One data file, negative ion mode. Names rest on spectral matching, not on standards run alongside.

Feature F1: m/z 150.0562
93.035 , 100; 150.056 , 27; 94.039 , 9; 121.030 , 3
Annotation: Likely formula C8H9NO2 ([M-H]-, ion C8H8NO2-). RT = 3.0 min Collision energy 15.
Candidates for C8H9NO2 [M-H]-, with the chance of each: 2-hydroxy-N-methylbenzamide, CNC(=O)c1ccccc1O 0.46; not listed 0.54
Peak formulas, by exact mass: 150.056 precursor; 93.035 C6H5O-

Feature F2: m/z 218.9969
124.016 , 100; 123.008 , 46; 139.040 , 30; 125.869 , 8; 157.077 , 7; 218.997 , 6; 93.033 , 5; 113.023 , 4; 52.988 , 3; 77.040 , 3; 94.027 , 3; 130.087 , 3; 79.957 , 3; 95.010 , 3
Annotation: Likely formula C7H8O6S ([M-H]-, ion C7H7O6S-). Likely class: Organic sulfuric acids and derivatives. RT = 1.7 min Collision energy 15.
Candidates for C7H8O6S [M-H]-, with the chance of each: Methylpyrogallol sulfate 1, COc1cccc(O)c1OS(=O)(=O)O 0.09; Methylpyrogallol sulfate 2, COc1cccc(OS(=O)(=O)O)c1O 0.07; 2-methylpyrogallol sulfate, COc1c(O)cccc1OS(=O)(=O)O 0.04; not listed 0.80
Peak formulas, by exact mass: 218.997 precursor; 139.040 C7H7O3-

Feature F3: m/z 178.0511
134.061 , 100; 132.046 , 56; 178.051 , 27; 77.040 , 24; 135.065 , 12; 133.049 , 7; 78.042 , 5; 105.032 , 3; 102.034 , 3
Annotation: Composition C9H8NO3-; not identified further. RT = 2.4 min Collision energy 15.
Peak formulas, by exact mass: 178.051 precursor; 134.061 C8H8NO-; 132.046 C8H6NO-; 77.040 C6H5-

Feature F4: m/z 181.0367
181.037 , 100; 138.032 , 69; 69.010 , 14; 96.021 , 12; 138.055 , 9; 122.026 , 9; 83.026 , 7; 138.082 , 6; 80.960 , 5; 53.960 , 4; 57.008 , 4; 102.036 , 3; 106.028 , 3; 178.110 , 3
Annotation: Composition C6H5N4O3-; not identified further. Likely class: Imidazopyrimidines. RT = 1.7 min Collision energy 15.
Peak formulas, by exact mass: 181.037 precursor; 138.032 C5H4N3O2-; 96.021 C3H2N3O-; 83.026 C3H3N2O-; 69.010 C2HN2O-

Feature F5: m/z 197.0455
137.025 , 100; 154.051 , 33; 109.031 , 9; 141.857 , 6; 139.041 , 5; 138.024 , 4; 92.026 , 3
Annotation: Composition C9H9O5-; not identified further. RT = 1.6 min Collision energy 15.
Peak formulas, by exact mass: 139.041 C7H7O3-; 137.025 C7H5O3-; 109.031 C6H5O2-

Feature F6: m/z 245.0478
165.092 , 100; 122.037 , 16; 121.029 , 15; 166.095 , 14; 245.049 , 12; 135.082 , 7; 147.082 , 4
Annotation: Likely formula C10H14O5S ([M-H]-, ion C10H13O5S-). Likely class: Organic sulfuric acids and derivatives. RT = 3.5 min Collision energy 15.
Candidates for C10H14O5S [M-H]-, with the chance of each: CC(C)c1ccc(CO)cc1OS(=O)(=O)O (in silico) 0.14; not listed 0.86
Peak formulas, by exact mass: 245.049 precursor; 165.092 C10H13O2-; 147.082 C10H11O-; 135.082 C9H11O-; 121.029 C7H5O2-

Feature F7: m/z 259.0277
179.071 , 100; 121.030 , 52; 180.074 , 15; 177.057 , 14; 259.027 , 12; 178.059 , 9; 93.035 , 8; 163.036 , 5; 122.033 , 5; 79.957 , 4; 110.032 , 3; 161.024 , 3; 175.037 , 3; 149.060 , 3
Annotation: Likely formula C10H12O6S ([M-H]-, ion C10H11O6S-). Likely class: Organic sulfuric acids and derivatives. RT = 2.6 min Collision energy 15.
Candidates for C10H12O6S [M-H]-, with the chance of each: CC(=O)CCc1ccc(OS(=O)(=O)O)c(O)c1 (in silico) 0.06; CC(=O)CCc1ccc(O)c(OS(=O)(=O)O)c1 (in silico) 0.05; not listed 0.89
Peak formulas, by exact mass: 259.027 precursor; 179.071 C10H11O3-; 177.057 C10H9O3-; 121.030 C7H5O2-; 93.035 C6H5O-

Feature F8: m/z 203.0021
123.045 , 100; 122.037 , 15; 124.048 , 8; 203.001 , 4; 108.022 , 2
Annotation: Likely formula C7H8O5S ([M-H]-, ion C7H7O5S-). Likely class: Organic sulfuric acids and derivatives. RT = 2.8 min Collision energy 15.
Candidates for C7H8O5S [M-H]-, with the chance of each: 2-Methoxyphenol sulfate, COc1ccccc1OS(=O)(=O)O 0.26; 3-Methoxyphenol sulfate, COc1cccc(OS(=O)(=O)O)c1 0.07; not listed 0.67
Peak formulas, by exact mass: 203.001 precursor; 123.045 C7H7O2-

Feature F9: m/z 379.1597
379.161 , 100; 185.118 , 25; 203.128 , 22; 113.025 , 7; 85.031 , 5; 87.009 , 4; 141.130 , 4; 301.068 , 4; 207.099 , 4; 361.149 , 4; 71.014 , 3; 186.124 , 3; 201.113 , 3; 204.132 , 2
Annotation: Likely formula C16H28O10 ([M-H]-, ion C16H27O10-). RT = 3.1 min Collision energy 15.
Peak formulas, by exact mass: 379.161 precursor; 361.149 C16H25O9-; 203.128 C10H19O4-; 201.113 C10H17O4-; 185.118 C10H17O3-; 141.130 C9H17O-; 113.025 C5H5O3-; 87.009 C3H3O3-; 85.031 C4H5O2-; 71.014 C3H3O2-

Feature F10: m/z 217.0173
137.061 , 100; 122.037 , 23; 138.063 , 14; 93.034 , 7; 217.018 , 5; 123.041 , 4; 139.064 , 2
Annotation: Likely formula C8H10O5S ([M-H]-, ion C8H9O5S-). Likely class: Organic sulfuric acids and derivatives. RT = 4.0 min Collision energy 15.
Candidates for C8H10O5S [M-H]-, with the chance of each: (5-ethyl-2-hydroxyphenyl)oxidanesulfonic acid, CCc1ccc(O)c(OS(=O)(=O)O)c1 0.18; 2-methoxy-4-methylphenol sulfate, COc1cc(C)ccc1OS(=O)(=O)O 0.06; (4-ethyl-2-hydroxyphenyl) hydrogen sulfate, CCc1ccc(OS(=O)(=O)O)c(O)c1 (in silico) 0.04; not listed 0.72
Peak formulas, by exact mass: 217.018 precursor; 137.061 C8H9O2-; 93.034 C6H5O-

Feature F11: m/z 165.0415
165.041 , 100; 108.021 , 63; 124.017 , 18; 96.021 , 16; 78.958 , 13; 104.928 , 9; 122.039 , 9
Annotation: Likely formula C6H6N4O2 ([M-H]-, ion C6H5N4O2-). RT = 1.2 min Collision energy 15.
Candidates for C6H6N4O2 [M-H]-, with the chance of each: 1-Methylxanthine, Cn1c(=O)[nH]c2nc[nH]c2c1=O 0.15; 1-methyl-7,9-dihydropurine-6,8-dione, Cn1cnc2[nH]c(=O)[nH]c2c1=O 0.05; not listed 0.80
Peak formulas, by exact mass: 165.041 precursor; 124.017 C4H2N3O2-; 108.021 C4H2N3O-; 96.021 C3H2N3O-

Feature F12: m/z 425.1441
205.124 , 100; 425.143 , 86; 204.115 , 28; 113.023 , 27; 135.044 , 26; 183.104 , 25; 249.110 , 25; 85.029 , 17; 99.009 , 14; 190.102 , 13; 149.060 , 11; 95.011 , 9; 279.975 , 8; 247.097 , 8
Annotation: Likely formula C20H26O10 ([M-H]-, ion C20H25O10-). Likely class: Organooxygen compounds. RT = 4.0 min Collision energy 15.
Candidates for C20H26O10 [M-H]-, with the chance of each: delta-CEHC glucuronide, Cc1cc(OC2OC(C(=O)O)C(O)C(O)C2O)cc2c1OC(C)(CCC(=O)O)CC2 0.43; CC(=CCC(=O)O)CCc1cc(O)c(C)cc1OC1OC(C(=O)O)C(O)C(O)C1O (in silico) 0.04; not listed 0.53
Peak formulas, by exact mass: 425.143 precursor; 247.097 C14H15O4-; 205.124 C13H17O2-; 183.104 C10H15O3-; 149.060 C9H9O2-; 113.023 C5H5O3-; 99.009 C4H3O3-; 85.029 C4H5O2-

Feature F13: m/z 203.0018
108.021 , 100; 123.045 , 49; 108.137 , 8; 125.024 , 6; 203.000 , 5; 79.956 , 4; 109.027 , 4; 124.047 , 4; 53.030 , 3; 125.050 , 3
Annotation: Likely formula C7H8O5S ([M-H]-, ion C7H7O5S-). Likely class: Organic sulfuric acids and derivatives. RT = 2.3 min Collision energy 15.
Candidates for C7H8O5S [M-H]-, with the chance of each: 2-Methoxyphenol sulfate, COc1ccccc1OS(=O)(=O)O 0.12; 3-Methoxyphenol sulfate, COc1cccc(OS(=O)(=O)O)c1 0.03; not listed 0.85
Peak formulas, by exact mass: 203.000 precursor; 125.024 C6H5O3-; 123.045 C7H7O2-

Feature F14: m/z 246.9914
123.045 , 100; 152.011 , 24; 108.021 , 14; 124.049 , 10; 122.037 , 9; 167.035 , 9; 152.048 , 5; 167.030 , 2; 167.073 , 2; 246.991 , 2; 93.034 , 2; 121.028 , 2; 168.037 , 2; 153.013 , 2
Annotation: Likely formula C8H8O7S ([M-H]-, ion C8H7O7S-). Likely class: Organic sulfuric acids and derivatives. RT = 2.0 min Collision energy 15.
Peak formulas, by exact mass: 246.991 precursor; 167.035 C8H7O4-; 123.045 C7H7O2-

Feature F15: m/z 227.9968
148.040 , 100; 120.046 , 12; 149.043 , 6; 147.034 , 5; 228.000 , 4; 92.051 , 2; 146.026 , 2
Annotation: Likely formula C8H7NO5S ([M-H]-, ion C8H6NO5S-). RT = 1.2 min Collision energy 15.
Candidates for C8H7NO5S [M-H]-, with the chance of each: (2-oxo-1,3-dihydroindol-5-yl) hydrogen sulfate, O=C1Cc2cc(OS(=O)(=O)O)ccc2N1 0.22; (5-hydroxy-1H-indol-6-yl) hydrogen sulfate, O=S(=O)(O)Oc1cc2[nH]ccc2cc1O 0.07; O=C1Cc2ccc(OS(=O)(=O)O)cc2N1 (in silico) 0.04; not listed 0.67
Peak formulas, by exact mass: 228.000 precursor; 148.040 C8H6NO2-; 120.046 C7H6NO-

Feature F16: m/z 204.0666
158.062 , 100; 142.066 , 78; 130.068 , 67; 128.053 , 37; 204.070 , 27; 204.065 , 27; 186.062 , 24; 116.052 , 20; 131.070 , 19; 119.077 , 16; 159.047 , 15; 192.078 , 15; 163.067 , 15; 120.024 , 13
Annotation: Composition C11H10NO3-; not identified further. Likely class: Indoles and derivatives. RT = 3.4 min Collision energy 15.
Peak formulas, by exact mass: 204.065 precursor; 158.062 C10H8NO-; 142.066 C10H8N-; 130.068 C9H8N-; 116.052 C8H6N-

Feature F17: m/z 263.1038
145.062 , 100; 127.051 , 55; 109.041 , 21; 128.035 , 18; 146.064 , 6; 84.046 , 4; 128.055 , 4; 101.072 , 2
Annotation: [M-H]-, C13H16N2O4, NC(=O)CCC(NC(=O)Cc1ccccc1)C(=O)O, Phenylacetylglutamine [level 2]. Class: Organic acids and derivatives / Carboxylic acids and derivatives. RT = 2.4 min Collision energy 15.
Peak formulas, by exact mass: 145.062 C5H9N2O3-; 128.035 C5H6NO3-; 127.051 C5H7N2O2-; 109.041 C5H5N2O-; 101.072 C4H9N2O-; 84.046 C4H6NO-

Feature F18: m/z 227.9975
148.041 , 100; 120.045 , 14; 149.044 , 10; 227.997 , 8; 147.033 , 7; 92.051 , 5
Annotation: Likely formula C8H7NO5S ([M-H]-, ion C8H6NO5S-). RT = 1.8 min Collision energy 15.
Candidates for C8H7NO5S [M-H]-, with the chance of each: (2-oxo-1,3-dihydroindol-5-yl) hydrogen sulfate, O=C1Cc2cc(OS(=O)(=O)O)ccc2N1 0.22; (5-hydroxy-1H-indol-6-yl) hydrogen sulfate, O=S(=O)(O)Oc1cc2[nH]ccc2cc1O 0.07; O=C1Cc2ccc(OS(=O)(=O)O)cc2N1 (in silico) 0.04; not listed 0.67
Peak formulas, by exact mass: 227.997 precursor; 148.041 C8H6NO2-; 120.045 C7H6NO-; 92.051 C6H6N-

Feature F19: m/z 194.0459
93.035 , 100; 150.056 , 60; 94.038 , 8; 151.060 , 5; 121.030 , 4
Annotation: Composition C9H8NO4-; not identified further. Likely class: Carboxylic acids and derivatives. RT = 3.0 min Collision energy 15.
Peak formulas, by exact mass: 150.056 C8H8NO2-; 121.030 C7H5O2-; 93.035 C6H5O-

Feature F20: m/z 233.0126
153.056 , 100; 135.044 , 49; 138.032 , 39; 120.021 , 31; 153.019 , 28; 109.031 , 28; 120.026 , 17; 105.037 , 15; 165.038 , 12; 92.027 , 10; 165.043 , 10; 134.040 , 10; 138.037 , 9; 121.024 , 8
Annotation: Likely formula C8H10O6S ([M-H]-, ion C8H9O6S-). Likely class: Organic sulfuric acids and derivatives. RT = 1.8 min Collision energy 15.
Candidates for C8H10O6S [M-H]-, with the chance of each: vanillyl alcohol 4-sulfate, COc1cc(CO)ccc1OS(=O)(=O)O 0.47; not listed 0.53
Peak formulas, by exact mass: 153.056 C8H9O3-; 153.019 C7H5O4-; 109.031 C6H5O2-

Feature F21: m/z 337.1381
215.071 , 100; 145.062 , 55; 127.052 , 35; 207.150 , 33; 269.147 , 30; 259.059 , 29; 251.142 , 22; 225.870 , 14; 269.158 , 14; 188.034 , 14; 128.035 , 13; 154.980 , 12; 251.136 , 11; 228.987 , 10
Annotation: Likely formula C13H22N2O4 ([M-H+HCOONa]-, ion C14H22N2NaO6-). Likely class: Carboxylic acids and derivatives. This ion alone may not settle the call. RT = 4.5 min Collision energy 15.
Peak formulas, by exact mass: 251.142 C13H19N2O3-; 251.136 C11H20N2NaO3-; 188.034 C8H7NNaO3-; 128.035 C5H6NO3-

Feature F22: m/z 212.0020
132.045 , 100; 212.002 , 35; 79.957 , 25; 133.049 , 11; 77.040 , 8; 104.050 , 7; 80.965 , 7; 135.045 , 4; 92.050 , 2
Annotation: [M-H]-, C8H7NO4S, O=S(=O)(O)Oc1c[nH]c2ccccc12, Indoxyl sulfate [level 2]. Compound class: Organic acids and derivatives / Organic sulfuric acids and derivatives. RT = 2.3 min Collision energy 15.
Peak formulas, by exact mass: 212.002 precursor; 132.045 C8H6NO-; 104.050 C7H6N-; 80.965 HO3S-; 77.040 C6H5-

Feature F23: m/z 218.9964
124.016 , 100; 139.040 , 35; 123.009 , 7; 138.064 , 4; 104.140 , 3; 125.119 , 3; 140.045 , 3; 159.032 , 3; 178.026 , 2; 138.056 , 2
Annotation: Likely formula C7H8O6S ([M-H]-, ion C7H7O6S-). Likely class: Organic sulfuric acids and derivatives. RT = 2.4 min Collision energy 15.
Candidates for C7H8O6S [M-H]-, with the chance of each: Methylpyrogallol sulfate 1, COc1cccc(O)c1OS(=O)(=O)O 0.09; Methylpyrogallol sulfate 2, COc1cccc(OS(=O)(=O)O)c1O 0.07; 2-methylpyrogallol sulfate, COc1c(O)cccc1OS(=O)(=O)O 0.04; not listed 0.80
Peak formulas, by exact mass: 139.040 C7H7O3-

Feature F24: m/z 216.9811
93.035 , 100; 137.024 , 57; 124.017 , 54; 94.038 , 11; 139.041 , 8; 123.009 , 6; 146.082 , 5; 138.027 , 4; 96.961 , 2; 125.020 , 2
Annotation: Likely formula C7H6O6S ([M-H]-, ion C7H5O6S-). Likely class: Organic sulfuric acids and derivatives. RT = 1.9 min Collision energy 15.
Peak formulas, by exact mass: 137.024 C7H5O3-; 93.035 C6H5O-

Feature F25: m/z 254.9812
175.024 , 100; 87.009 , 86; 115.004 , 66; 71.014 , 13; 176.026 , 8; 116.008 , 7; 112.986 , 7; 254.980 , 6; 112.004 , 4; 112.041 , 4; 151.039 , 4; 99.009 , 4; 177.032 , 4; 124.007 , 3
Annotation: Likely formula C6H8O9S ([M-H]-, ion C6H7O9S-). RT = 0.8 min Collision energy 15.
Candidates for C6H8O9S [M-H]-, with the chance of each: ascorbic acid 2-sulfate, O=C1OC(C(O)CO)C(O)=C1OS(=O)(=O)O 0.16; Ascorbic acid 3-sulfate, O=C1OC(C(O)CO)C(OS(=O)(=O)O)=C1O 0.13; not listed 0.71
Peak formulas, by exact mass: 254.980 precursor; 175.024 C6H7O6-; 115.004 C4H3O4-; 87.009 C3H3O3-; 71.014 C3H3O2-

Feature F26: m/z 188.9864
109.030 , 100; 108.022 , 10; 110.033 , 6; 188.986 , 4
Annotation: Likely formula C6H6O5S ([M-H]-, ion C6H5O5S-). Likely class: Organic sulfuric acids and derivatives. RT = 2.1 min Collision energy 15.
Candidates for C6H6O5S [M-H]-, with the chance of each: Pyrocatechol sulfate, O=S(=O)(O)Oc1ccccc1O 0.46; not listed 0.54
Peak formulas, by exact mass: 188.986 precursor; 109.030 C6H5O2-

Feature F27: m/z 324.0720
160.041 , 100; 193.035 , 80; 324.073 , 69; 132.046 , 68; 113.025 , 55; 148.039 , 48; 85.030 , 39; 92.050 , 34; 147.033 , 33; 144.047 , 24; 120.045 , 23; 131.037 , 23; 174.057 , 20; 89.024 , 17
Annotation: Likely formula C14H15NO8 ([M-H]-, ion C14H14NO8-). RT = 2.0 min Collision energy 15.
Peak formulas, by exact mass: 324.073 precursor; 193.035 C6H9O7-; 174.057 C10H8NO2-; 160.041 C9H6NO2-; 148.039 C8H6NO2-; 144.047 C9H6NO-; 132.046 C8H6NO-; 120.045 C7H6NO-; 113.025 C5H5O3-; 92.050 C6H6N-; 89.024 C3H5O3-; 85.030 C4H5O2-

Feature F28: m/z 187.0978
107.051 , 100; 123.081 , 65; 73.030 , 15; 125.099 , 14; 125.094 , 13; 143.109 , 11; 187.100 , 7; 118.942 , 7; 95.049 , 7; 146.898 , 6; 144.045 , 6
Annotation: Composition C9H15O4-; not identified further. Likely class: Fatty Acyls. RT = 4.3 min Collision energy 15.
Candidates for C9H16O4 [M-H]-, with the chance of each: 2,3,5-trimethylhexanedioic acid, CC(CC(C)C(C)C(=O)O)C(=O)O 0.29; Azelaic acid, O=C(O)CCCCCCCC(=O)O 0.16; 2,3-dimethylheptanedioic acid, CC(CCCC(=O)O)C(C)C(=O)O 0.07; 2,4-Dimethylpimelic acid, CC(CCC(=O)O)CC(C)C(=O)O 0.05; 2,6-dimethylheptanedioic acid, CC(CCCC(C)C(=O)O)C(=O)O 0.04; not listed 0.39
Peak formulas, by exact mass: 123.081 C8H11O-; 107.051 C7H7O-; 95.049 C6H7O-; 73.030 C3H5O2-

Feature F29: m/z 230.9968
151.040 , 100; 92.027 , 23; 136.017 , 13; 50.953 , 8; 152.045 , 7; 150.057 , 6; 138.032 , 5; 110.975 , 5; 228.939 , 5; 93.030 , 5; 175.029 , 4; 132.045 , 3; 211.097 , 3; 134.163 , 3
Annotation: Likely formula C8H8O6S ([M-H]-, ion C8H7O6S-). RT = 2.8 min Collision energy 15.
Candidates for C8H8O6S [M-H]-, with the chance of each: methyl-4-hydroxybenzoate O-sulfate, COC(=O)c1ccc(OS(=O)(=O)O)cc1 0.49; Vanillin-4-sulfate, COc1cc(C=O)ccc1OS(=O)(=O)O 0.04; COC(=O)c1cccc(OS(=O)(=O)O)c1 (in silico) 0.03; not listed 0.44
Peak formulas, by exact mass: 151.040 C8H7O3-; 110.975 CH3O4S-

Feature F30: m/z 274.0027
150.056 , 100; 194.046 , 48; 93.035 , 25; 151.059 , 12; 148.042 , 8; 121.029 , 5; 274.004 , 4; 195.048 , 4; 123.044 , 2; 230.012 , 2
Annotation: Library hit: 4-Hydroxyhippuric acid sulfate; C9H9NO7S; [M-H]-; O=C(O)CNC(=O)c1cccc(OS(=O)(=O)O)c1. Belongs to Organic acids and derivatives > Carboxylic acids and derivatives. RT = 1.8 min Collision energy 15.
Peak formulas, by exact mass: 274.004 precursor; 194.046 C9H8NO4-; 150.056 C8H8NO2-; 148.042 C8H6NO2-; 123.044 C7H7O2-; 121.029 C7H5O2-; 93.035 C6H5O-

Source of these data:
Instrument: Waters SYNAPT G2-S
